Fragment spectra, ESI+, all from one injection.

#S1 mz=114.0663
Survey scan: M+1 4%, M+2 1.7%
moz 44.0495; i 0.112; annotation C2H6N+ loss of C2H2N2O / moz 70.0652; i 0.005 / moz 86.0713; i 0.057; annotation C3H8N3+ loss of CO / moz 114.0662; i 1.000; annotation precursor
Interpretation: Likely formula C4H7N3O ([M+H]+, ion C4H8N3O+). tR 389 s. CE 35.
Candidates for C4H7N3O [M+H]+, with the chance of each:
0.36 Creatinine, CN1CC(=O)NC1=N
0.64 something else

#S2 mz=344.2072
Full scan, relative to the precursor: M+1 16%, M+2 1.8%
moz 60.0808; i 0.410; annotation C3H10N+ / moz 85.0285; i 1.000; annotation C4H5O2+ / moz 88.0393; i 0.049; annotation C3H6NO2+ / moz 93.0700; i 0.045; annotation C7H9+ / moz 95.0856; i 0.433; annotation C7H11+ / moz 109.1012; i 0.057; annotation C8H13+ / moz 119.0856; i 0.421; annotation C9H11+ / moz 120.0889; i 0.047 / moz 137.0962; i 0.482; annotation C9H13O+ / moz 141.1275; i 0.235; annotation C9H17O+ / moz 144.1022; i 0.111; annotation C7H14NO2+ / moz 147.0806; i 0.305; annotation C10H11O+ / moz 165.0912; i 0.672; annotation C10H13O2+ / moz 166.0949; i 0.084 / moz 167.9938; i 0.047 / moz 169.1227; i 0.172; annotation C10H17O2+ / moz 183.1018; i 0.044; annotation C10H15O3+ / moz 239.1281; i 0.648; annotation C13H19O4+ / moz 240.1315; i 0.102 / moz 267.1231; i 0.218; annotation C14H19O5+ loss of C3H11NO / moz 285.1337; i 0.066; annotation C14H21O6+ loss of C3H9N / moz 344.2072; i 0.842; annotation precursor
Interpretation: Level 3: CAR 10:2;O2 | C17H29NO6 | [M+H]+. Only the carbons, unsaturation and extra oxygens of the chain are known. tR 386 s. CE 35.

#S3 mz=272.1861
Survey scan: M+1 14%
moz 60.0808; i 0.080; annotation C3H10N+ / moz 83.0856; i 0.042; annotation C6H11+ / moz 85.0285; i 1.000; annotation C4H5O2+ / moz 86.0318; i 0.051 / moz 111.0805; i 0.137; annotation C7H11O+ / moz 129.0911; i 0.044; annotation C7H13O2+ / moz 157.0496; i 0.044; annotation C7H9O4+ / moz 213.1124; i 0.252; annotation C11H17O4+ loss of C3H9N / moz 272.1859; i 0.283; annotation precursor
Interpretation: CAR 7:1, C14H25NO4, [M+H]+; acylcarnitine by its class-specific fragments. tR 386 s. CE 35.

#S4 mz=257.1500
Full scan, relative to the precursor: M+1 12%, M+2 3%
moz 55.0542; i 0.044; annotation C4H7+ / moz 83.0605; i 0.068; annotation C4H7N2+ / moz 83.0856; i 0.145; annotation C6H11+ / moz 84.0444; i 0.108; annotation C4H6NO+ / moz 101.0710; i 0.077; annotation C4H9N2O+ / moz 111.0806; i 0.235; annotation C7H11O+ / moz 128.1071; i 0.108; annotation C7H14NO+ / moz 129.0660; i 0.202; annotation C5H9N2O2+ / moz 130.0500; i 1.000; annotation C5H8NO3+ / moz 131.0534; i 0.045 / moz 147.0765; i 0.270; annotation C5H11N2O3+
Interpretation: Likely formula C12H20N2O4 ([M+H]+, ion C12H21N2O4+). Class: Carboxylic acids and derivatives. tR 388 s. CE 35.
Candidates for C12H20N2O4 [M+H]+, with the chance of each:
0.17 N(2)-[(2E)-3-methylhex-2-enoyl]-glutamine, CCCC(C)=CC(=O)NC(CCC(N)=O)C(=O)O
0.06 5-amino-2-(hept-2-enoylamino)-5-oxopentanoic acid, CCCCC=CC(=O)NC(CCC(N)=O)C(=O)O (in silico)
0.77 something else

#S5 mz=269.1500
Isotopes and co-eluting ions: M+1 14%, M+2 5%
moz 81.0700; i 0.114; annotation C6H9+ / moz 83.0604; i 0.085; annotation C4H7N2+ / moz 84.0444; i 0.138; annotation C4H6NO+ / moz 95.0856; i 0.483; annotation C7H11+ / moz 101.0710; i 0.124; annotation C4H9N2O+ / moz 123.0805; i 0.570; annotation C8H11O+ / moz 124.0838; i 0.040 / moz 129.0660; i 0.314; annotation C5H9N2O2+ / moz 130.0499; i 1.000; annotation C5H8NO3+ / moz 131.0533; i 0.062 / moz 140.1071; i 0.185; annotation C8H14NO+ / moz 147.0766; i 0.589; annotation C5H11N2O3+ / moz 269.1498; i 0.057; annotation precursor
Interpretation: Likely formula C13H20N2O4 ([M+H]+, ion C13H21N2O4+). tR 386 s. CE 35.

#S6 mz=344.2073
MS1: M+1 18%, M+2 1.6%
moz 60.0808; i 0.399; annotation C3H10N+ / moz 85.0285; i 1.000; annotation C4H5O2+ / moz 88.0394; i 0.105; annotation C3H6NO2+ / moz 95.0856; i 0.385; annotation C7H11+ / moz 109.1012; i 0.088; annotation C8H13+ / moz 119.0856; i 0.391; annotation C9H11+ / moz 137.0962; i 0.517; annotation C9H13O+ / moz 141.1275; i 0.232; annotation C9H17O+ / moz 144.0656; i 0.099; annotation C6H10NO3+ / moz 144.1021; i 0.122; annotation C7H14NO2+ / moz 147.0806; i 0.303; annotation C10H11O+ / moz 155.1068; i 0.069; annotation C9H15O2+ / moz 165.0911; i 0.607; annotation C10H13O2+ / moz 166.0945; i 0.067 / moz 167.9935; i 0.112 / moz 169.1224; i 0.173; annotation C10H17O2+ / moz 183.1014; i 0.068; annotation C10H15O3+ / moz 239.1280; i 0.602; annotation C13H19O4+ / moz 240.1311; i 0.084 / moz 267.1229; i 0.207; annotation C14H19O5+ loss of C3H11NO / moz 285.1332; i 0.077; annotation C14H21O6+ loss of C3H9N / moz 344.2071; i 0.866; annotation precursor
Interpretation: Level 3: CAR 10:2;O2 | C17H29NO6 | [M+H]+. tR 387 s. CE 35.

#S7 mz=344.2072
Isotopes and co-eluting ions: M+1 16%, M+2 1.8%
moz 60.0808; i 0.261; annotation C3H10N+ / moz 85.0285; i 0.591; annotation C4H5O2+ / moz 86.0319; i 0.164 / moz 95.0856; i 0.193; annotation C7H11+ / moz 96.0890; i 0.113 / moz 109.1012; i 0.105; annotation C8H13+ / moz 119.0856; i 0.230; annotation C9H11+ / moz 120.0889; i 0.135 / moz 133.1013; i 0.120; annotation C10H13+ / moz 137.0962; i 0.174; annotation C9H13O+ / moz 138.0995; i 0.215 / moz 141.1275; i 1.000; annotation C9H17O+ / moz 147.0806; i 0.201; annotation C10H11O+ / moz 148.0841; i 0.119 / moz 151.1119; i 0.132; annotation C10H15O+ / moz 161.0966; i 0.089; annotation C11H13O+ / moz 165.0913; i 0.234; annotation C10H13O2+ / moz 166.0944; i 0.235 / moz 169.1225; i 0.582; annotation C10H17O2+ / moz 239.1282; i 0.124; annotation C13H19O4+ / moz 240.1315; i 0.347 / moz 268.1266; i 0.128
Interpretation: Fragments are those of a acylcarnitine. Mass fits CAR 10:2;O2, C17H29NO6, as [M+H]+. The places of the oxygens and of any double bond are not determined. tR 386 s. CE 35.

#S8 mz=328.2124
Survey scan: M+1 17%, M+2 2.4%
moz 60.0808; i 0.142; annotation C3H10N+ / moz 81.0699; i 0.058; annotation C6H9+ / moz 85.0285; i 1.000; annotation C4H5O2+ / moz 93.0700; i 0.053; annotation C7H9+ / moz 107.0857; i 0.149; annotation C8H11+ / moz 121.1013; i 0.151; annotation C9H13+ / moz 139.1120; i 0.073; annotation C9H15O+ / moz 144.1021; i 0.056; annotation C7H14NO2+ / moz 149.0963; i 0.128; annotation C10H13O+ / moz 157.0497; i 0.082; annotation C7H9O4+ / moz 167.1068; i 0.290; annotation C10H15O2+ / moz 168.1100; i 0.045 / moz 251.1279; i 0.061; annotation C14H19O4+ loss of C3H11NO / moz 269.1389; i 0.054; annotation C14H21O5+ loss of C3H9N / moz 328.2122; i 0.437; annotation precursor
Interpretation: Lipid: CAR 10:2;O (C17H29NO5, [M+H]+). tR 388 s. CE 35.

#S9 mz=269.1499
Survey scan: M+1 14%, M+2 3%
moz 81.0700; i 0.112; annotation C6H9+ / moz 83.0604; i 0.051; annotation C4H7N2+ / moz 84.0445; i 0.139; annotation C4H6NO+ / moz 95.0856; i 0.470; annotation C7H11+ / moz 101.0710; i 0.137; annotation C4H9N2O+ / moz 123.0805; i 0.600; annotation C8H11O+ / moz 129.0659; i 0.325; annotation C5H9N2O2+ / moz 130.0500; i 1.000; annotation C5H8NO3+ / moz 131.0535; i 0.045 / moz 140.1071; i 0.171; annotation C8H14NO+ / moz 147.0766; i 0.710; annotation C5H11N2O3+ / moz 252.1231; i 0.042; annotation C13H18NO4+ loss of NH3 / moz 269.1497; i 0.085; annotation precursor
Interpretation: Likely formula C13H20N2O4 ([M+H]+, ion C13H21N2O4+). Class: Carboxylic acids and derivatives. tR 389 s. CE 35.

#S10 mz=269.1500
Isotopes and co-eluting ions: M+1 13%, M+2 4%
moz 81.0699; i 0.112; annotation C6H9+ / moz 83.0605; i 0.075; annotation C4H7N2+ / moz 84.0445; i 0.193; annotation C4H6NO+ / moz 95.0856; i 0.530; annotation C7H11+ / moz 101.0711; i 0.175; annotation C4H9N2O+ / moz 123.0806; i 0.438; annotation C8H11O+ / moz 129.0661; i 0.240; annotation C5H9N2O2+ / moz 130.0500; i 1.000; annotation C5H8NO3+ / moz 131.0535; i 0.066 / moz 140.1072; i 0.178; annotation C8H14NO+ / moz 147.0766; i 0.441; annotation C5H11N2O3+
Interpretation: Likely formula C13H20N2O4 ([M+H]+, ion C13H21N2O4+). Class: Carboxylic acids and derivatives. tR 385 s. CE 35.

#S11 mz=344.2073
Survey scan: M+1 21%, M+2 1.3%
moz 60.0808; i 0.304; annotation C3H10N+ / moz 85.0285; i 1.000; annotation C4H5O2+ / moz 88.0393; i 0.073; annotation C3H6NO2+ / moz 95.0855; i 0.159; annotation C7H11+ / moz 109.1012; i 0.056; annotation C8H13+ / moz 119.0856; i 0.142; annotation C9H11+ / moz 137.0961; i 0.341; annotation C9H13O+ / moz 141.0911; i 0.048; annotation C8H13O2+ / moz 141.1275; i 0.120; annotation C9H17O+ / moz 144.0657; i 0.098; annotation C6H10NO3+ / moz 144.1020; i 0.070; annotation C7H14NO2+ / moz 147.0806; i 0.067; annotation C10H11O+ / moz 155.1066; i 0.048; annotation C9H15O2+ / moz 157.0497; i 0.073; annotation C7H9O4+ / moz 165.0912; i 0.309; annotation C10H13O2+ / moz 167.9939; i 0.049 / moz 169.1223; i 0.089; annotation C10H17O2+ / moz 239.1280; i 0.609; annotation C13H19O4+ / moz 240.1314; i 0.107 / moz 267.1233; i 0.058; annotation C14H19O5+ loss of C3H11NO / moz 298.1651; i 0.056; annotation C15H24NO5+ loss of C2H6O / moz 344.2070; i 0.505; annotation precursor
Interpretation: Level 3: CAR 10:2;O2 | C17H29NO6 | [M+H]+. tR 388 s. CE 35.

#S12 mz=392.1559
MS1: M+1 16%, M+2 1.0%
moz 107.0856; i 0.057; annotation C8H11+ / moz 135.0806; i 0.062; annotation C9H11O+ / moz 163.0755; i 1.000; annotation C10H11O2+ / moz 164.0789; i 0.098 / moz 181.0862; i 0.491; annotation C10H13O3+ / moz 182.0895; i 0.059
Interpretation: Likely formula C16H22O10 ([M+NH4]+, ion C16H26NO10+). tR 388 s. CE 35.
Candidates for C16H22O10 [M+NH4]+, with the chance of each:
0.13 CC(=CC1C(C(=O)OC2OC(C(=O)O)C(O)C(O)C2O)C1(C)C)C(=O)O
0.87 something else

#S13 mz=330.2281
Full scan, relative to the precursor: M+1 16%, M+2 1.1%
moz 60.0808; i 0.181; annotation C3H10N+ / moz 81.0700; i 0.055; annotation C6H9+ / moz 85.0285; i 1.000; annotation C4H5O2+ / moz 86.0318; i 0.058 / moz 107.0856; i 0.050; annotation C8H11+ / moz 109.1013; i 0.165; annotation C8H13+ / moz 123.1169; i 0.298; annotation C9H15+ / moz 133.1013; i 0.130; annotation C10H13+ / moz 141.1277; i 0.047; annotation C9H17O+ / moz 144.1023; i 0.044; annotation C7H14NO2+ / moz 151.1119; i 0.184; annotation C10H15O+ / moz 169.1224; i 0.071; annotation C10H17O2+ / moz 253.1436; i 0.119; annotation C14H21O4+ loss of C3H11NO / moz 330.2279; i 0.508; annotation precursor
Interpretation: acylcarnitine; CAR 10:1;O; C17H31NO5; [M+H]+. tR 387 s. CE 35.

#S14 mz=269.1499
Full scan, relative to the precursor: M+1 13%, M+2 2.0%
moz 81.0699; i 0.145; annotation C6H9+ / moz 83.0604; i 0.063; annotation C4H7N2+ / moz 84.0445; i 0.134; annotation C4H6NO+ / moz 95.0856; i 0.460; annotation C7H11+ / moz 101.0710; i 0.138; annotation C4H9N2O+ / moz 123.0806; i 0.652; annotation C8H11O+ / moz 124.0840; i 0.048 / moz 129.0660; i 0.366; annotation C5H9N2O2+ / moz 130.0500; i 1.000; annotation C5H8NO3+ / moz 131.0530; i 0.056 / moz 140.1071; i 0.208; annotation C8H14NO+ / moz 147.0766; i 0.726; annotation C5H11N2O3+ / moz 148.0799; i 0.041 / moz 252.1230; i 0.040; annotation C13H18NO4+ loss of NH3 / moz 269.1503; i 0.080; annotation precursor
Interpretation: Likely formula C13H20N2O4 ([M+H]+, ion C13H21N2O4+). Class: Carboxylic acids and derivatives. tR 388 s. CE 35.

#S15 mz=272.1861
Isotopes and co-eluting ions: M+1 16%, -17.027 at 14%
moz 60.0808; i 0.067; annotation C3H10N+ / moz 85.0285; i 1.000; annotation C4H5O2+ / moz 86.0319; i 0.041 / moz 111.0805; i 0.152; annotation C7H11O+ / moz 129.0912; i 0.048; annotation C7H13O2+ / moz 213.1124; i 0.264; annotation C11H17O4+ loss of C3H9N / moz 272.1859; i 0.251; annotation precursor
Interpretation: [M+H]+ of CAR 7:1, C14H25NO4 (rule-based lipid annotation). tR 387 s. CE 35.

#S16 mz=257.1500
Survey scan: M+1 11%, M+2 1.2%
moz 55.0543; i 0.047; annotation C4H7+ / moz 83.0605; i 0.051; annotation C4H7N2+ / moz 83.0856; i 0.150; annotation C6H11+ / moz 84.0444; i 0.134; annotation C4H6NO+ / moz 101.0710; i 0.073; annotation C4H9N2O+ / moz 111.0805; i 0.108; annotation C7H11O+ / moz 128.1071; i 0.126; annotation C7H14NO+ / moz 129.0660; i 0.187; annotation C5H9N2O2+ / moz 130.0499; i 1.000; annotation C5H8NO3+ / moz 131.0531; i 0.049 / moz 147.0765; i 0.279; annotation C5H11N2O3+
Interpretation: Likely formula C12H20N2O4 ([M+H]+, ion C12H21N2O4+). Class: Carboxylic acids and derivatives. tR 387 s. CE 35.
Candidates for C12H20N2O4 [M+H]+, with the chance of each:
0.17 N(2)-[(2E)-3-methylhex-2-enoyl]-glutamine, CCCC(C)=CC(=O)NC(CCC(N)=O)C(=O)O
0.06 5-amino-2-(hept-2-enoylamino)-5-oxopentanoic acid, CCCCC=CC(=O)NC(CCC(N)=O)C(=O)O (in silico)
0.77 something else

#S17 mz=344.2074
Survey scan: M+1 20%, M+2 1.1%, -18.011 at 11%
moz 60.0808; i 0.270; annotation C3H10N+ / moz 81.0699; i 0.051; annotation C6H9+ / moz 85.0285; i 1.000; annotation C4H5O2+ / moz 88.0394; i 0.056; annotation C3H6NO2+ / moz 95.0856; i 0.108; annotation C7H11+ / moz 109.1012; i 0.055; annotation C8H13+ / moz 119.0855; i 0.050; annotation C9H11+ / moz 123.1170; i 0.055; annotation C9H15+ / moz 130.0498; i 0.058; annotation C5H8NO3+ / moz 137.0962; i 0.177; annotation C9H13O+ / moz 141.0909; i 0.056; annotation C8H13O2+ / moz 144.0657; i 0.059; annotation C6H10NO3+ / moz 144.1020; i 0.068; annotation C7H14NO2+ / moz 147.1170; i 0.068; annotation C11H15+ / moz 151.1120; i 0.056; annotation C10H15O+ / moz 157.0496; i 0.056; annotation C7H9O4+ / moz 165.0910; i 0.180; annotation C10H13O2+ / moz 165.1275; i 0.070; annotation C11H17O+ / moz 217.0240; i 0.069 / moz 239.1280; i 0.501; annotation C13H19O4+ / moz 240.1315; i 0.075 / moz 344.2072; i 0.356; annotation precursor
Interpretation: Lipid: CAR 10:2;O2 (C17H29NO6, [M+H]+). tR 389 s. CE 35.

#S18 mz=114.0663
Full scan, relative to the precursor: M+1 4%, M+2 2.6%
moz 44.0495; i 0.118; annotation C2H6N+ loss of C2H2N2O / moz 70.0652; i 0.006 / moz 86.0713; i 0.063; annotation C3H8N3+ loss of CO / moz 114.0662; i 1.000; annotation precursor
Interpretation: Likely formula C4H7N3O ([M+H]+, ion C4H8N3O+). tR 386 s. CE 35.
Candidates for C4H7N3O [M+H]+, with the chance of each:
0.36 Creatinine, CN1CC(=O)NC1=N
0.64 something else

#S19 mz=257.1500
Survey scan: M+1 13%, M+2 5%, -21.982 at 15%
moz 55.0543; i 0.045; annotation C4H7+ / moz 83.0605; i 0.063; annotation C4H7N2+ / moz 83.0856; i 0.163; annotation C6H11+ / moz 84.0445; i 0.120; annotation C4H6NO+ / moz 101.0710; i 0.081; annotation C4H9N2O+ / moz 111.0805; i 0.117; annotation C7H11O+ / moz 128.1071; i 0.128; annotation C7H14NO+ / moz 129.0660; i 0.206; annotation C5H9N2O2+ / moz 130.0499; i 1.000; annotation C5H8NO3+ / moz 131.0533; i 0.053 / moz 147.0765; i 0.297; annotation C5H11N2O3+ / moz 194.1542; i 0.070 / moz 212.1648; i 0.065
Interpretation: Likely formula C12H20N2O4 ([M+H]+, ion C12H21N2O4+). Class: Carboxylic acids and derivatives. tR 385 s. CE 35.
Candidates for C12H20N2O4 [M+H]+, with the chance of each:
0.17 N(2)-[(2E)-3-methylhex-2-enoyl]-glutamine, CCCC(C)=CC(=O)NC(CCC(N)=O)C(=O)O
0.06 5-amino-2-(hept-2-enoylamino)-5-oxopentanoic acid, CCCCC=CC(=O)NC(CCC(N)=O)C(=O)O (in silico)
0.77 something else

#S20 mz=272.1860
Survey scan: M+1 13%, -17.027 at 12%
moz 60.0808; i 0.060; annotation C3H10N+ / moz 85.0284; i 1.000; annotation C4H5O2+ / moz 111.0805; i 0.165; annotation C7H11O+ / moz 129.0910; i 0.068; annotation C7H13O2+ / moz 213.1122; i 0.294; annotation C11H17O4+ loss of C3H9N / moz 214.1156; i 0.042 / moz 272.1858; i 0.228; annotation precursor
Interpretation: [M+H]+ of CAR 7:1, C14H25NO4 (rule-based lipid annotation). tR 388 s. CE 35.

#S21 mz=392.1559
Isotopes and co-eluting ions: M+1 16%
moz 100.0759; i 0.045 / moz 107.0857; i 0.047; annotation C8H11+ / moz 135.0806; i 0.059; annotation C9H11O+ / moz 160.0759; i 0.113; annotation C10H10NO+ / moz 163.0755; i 1.000; annotation C10H11O2+ / moz 164.0789; i 0.101 / moz 169.1338; i 0.043 / moz 181.0861; i 0.450; annotation C10H13O3+ / moz 182.0894; i 0.045 / moz 216.1023; i 0.076; annotation C13H14NO2+
Interpretation: Likely formula C16H22O10 ([M+NH4]+, ion C16H26NO10+). tR 389 s. CE 35.

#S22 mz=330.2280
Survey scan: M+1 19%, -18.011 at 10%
moz 60.0808; i 0.101; annotation C3H10N+ / moz 81.0699; i 0.099; annotation C6H9+ / moz 85.0284; i 1.000; annotation C4H5O2+ / moz 86.0318; i 0.042 / moz 109.1012; i 0.063; annotation C8H13+ / moz 123.1169; i 0.343; annotation C9H15+ / moz 133.1013; i 0.048; annotation C10H13+ / moz 141.1274; i 0.047; annotation C9H17O+ / moz 151.1118; i 0.081; annotation C10H15O+ / moz 157.0496; i 0.054; annotation C7H9O4+ / moz 169.1223; i 0.060; annotation C10H17O2+ / moz 253.1438; i 0.122; annotation C14H21O4+ loss of C3H11NO / moz 330.2278; i 0.336; annotation precursor
Interpretation: [M+H]+ of CAR 10:1;O, C17H31NO5 (rule-based lipid annotation). tR 388 s. CE 35.

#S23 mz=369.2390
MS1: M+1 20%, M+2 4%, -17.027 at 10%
moz 85.0285; i 0.108; annotation C4H5O2+ / moz 100.0758; i 1.000; annotation C5H10NO+ / moz 101.0792; i 0.047 / moz 114.0663; i 0.060 / moz 130.0652; i 0.049; annotation C9H8N+ / moz 169.1337; i 0.714; annotation C9H17N2O+ / moz 170.1374; i 0.080 / moz 176.0708; i 0.103; annotation C10H10NO2+ / moz 269.1503; i 0.053; annotation C13H21N2O4+ / moz 369.2391; i 0.299; annotation precursor
Interpretation: Tentative composition C19H33N2O5+. tR 386 s. CE 35.

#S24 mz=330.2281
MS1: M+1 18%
moz 60.0808; i 0.184; annotation C3H10N+ / moz 67.0542; i 0.043; annotation C5H7+ / moz 85.0285; i 1.000; annotation C4H5O2+ / moz 107.0855; i 0.049; annotation C8H11+ / moz 109.1012; i 0.185; annotation C8H13+ / moz 123.1169; i 0.277; annotation C9H15+ / moz 133.1012; i 0.169; annotation C10H13+ / moz 144.1021; i 0.051; annotation C7H14NO2+ / moz 151.1118; i 0.217; annotation C10H15O+ / moz 157.0498; i 0.051; annotation C7H9O4+ / moz 169.1226; i 0.070; annotation C10H17O2+ / moz 253.1437; i 0.117; annotation C14H21O4+ loss of C3H11NO / moz 330.2278; i 0.599; annotation precursor
Interpretation: CAR 10:1;O, C17H31NO5, [M+H]+; acylcarnitine by its class-specific fragments. tR 386 s. CE 35.

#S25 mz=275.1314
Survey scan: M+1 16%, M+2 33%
moz 170.0603; i 0.049 / moz 230.0733; i 1.000; annotation C14H13ClN+ loss of C2H7N / moz 231.0768; i 0.153
Interpretation: Best structure, with high confidence: chlorpheniramine, CN(C)CCC(c1ccc(Cl)cc1)c1ccccn1 (C16H19ClN2, [M+H]+). tR 386 s. CE 35.
Candidates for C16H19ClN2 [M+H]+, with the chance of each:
0.95 chlorpheniramine, CN(C)CCC(c1ccc(Cl)cc1)c1ccccn1
0.05 something else

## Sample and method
Instrument: Thermo Orbitrap Exploris 480
Preparation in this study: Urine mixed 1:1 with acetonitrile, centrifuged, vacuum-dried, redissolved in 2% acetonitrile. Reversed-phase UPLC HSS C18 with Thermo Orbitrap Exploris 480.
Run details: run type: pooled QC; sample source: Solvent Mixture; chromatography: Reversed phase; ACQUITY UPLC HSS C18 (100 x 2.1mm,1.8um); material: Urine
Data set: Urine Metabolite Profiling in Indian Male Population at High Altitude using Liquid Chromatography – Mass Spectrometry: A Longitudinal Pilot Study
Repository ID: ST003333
